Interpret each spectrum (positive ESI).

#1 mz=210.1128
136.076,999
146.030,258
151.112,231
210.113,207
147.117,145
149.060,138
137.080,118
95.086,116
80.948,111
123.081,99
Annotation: Ion C11H16NO3+, likely [M+H]+ of C11H15NO3; structure open. Eluted at 3.8 min.
Annotated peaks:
95.086 C7H11+
123.081 C8H11O+
136.076 C8H10NO+
149.060 C9H9O2+
151.112 C10H15O+
210.113 C11H16NO3+ precursor
Structure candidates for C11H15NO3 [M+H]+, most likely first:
ethyl 2-(4-hydroxyanilino)propanoate, CCOC(=O)C(C)Nc1ccc(O)cc1 (21%)
p-Lactophenetide, CCOc1ccc(NC(=O)C(C)O)cc1 (4%)
something else (75%)

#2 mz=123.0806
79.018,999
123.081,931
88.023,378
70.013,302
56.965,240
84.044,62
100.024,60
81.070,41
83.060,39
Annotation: Ion C8H11O+, likely [M+H]+ of C8H10O; structure open. Eluted at 4.0 min.
Annotated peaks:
79.018 C5H3O+
81.070 C6H9+
123.081 C8H11O+ precursor

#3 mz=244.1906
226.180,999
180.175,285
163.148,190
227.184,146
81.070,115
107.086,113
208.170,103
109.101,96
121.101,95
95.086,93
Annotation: Ion C13H26NO3+, likely [M+H]+ of C13H25NO3; structure open. Likely class: Fatty Acyls. Eluted at 4.0 min.
Annotated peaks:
81.070 C6H9+
95.086 C7H11+
107.086 C8H11+
109.101 C8H13+
121.101 C9H13+
163.148 C12H19+
180.175 C12H22N+
208.170 C13H22NO+
226.180 C13H24NO2+
Structure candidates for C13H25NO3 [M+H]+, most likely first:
13-amino-13-oxotridecanoic acid, NC(=O)CCCCCCCCCCCC(=O)O (in silico) (21%)
something else (79%)

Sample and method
Source: Homo sapiens
Instrument: Q Exactive
Preparation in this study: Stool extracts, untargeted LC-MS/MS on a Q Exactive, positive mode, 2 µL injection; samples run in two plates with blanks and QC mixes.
Material: stool
Method: positive mode, Q Exactive
Clinical group: schizophrenia
Study: Schizophrenia and aging study
Tags: Metabolomics, Stool, LC/MS
Accession: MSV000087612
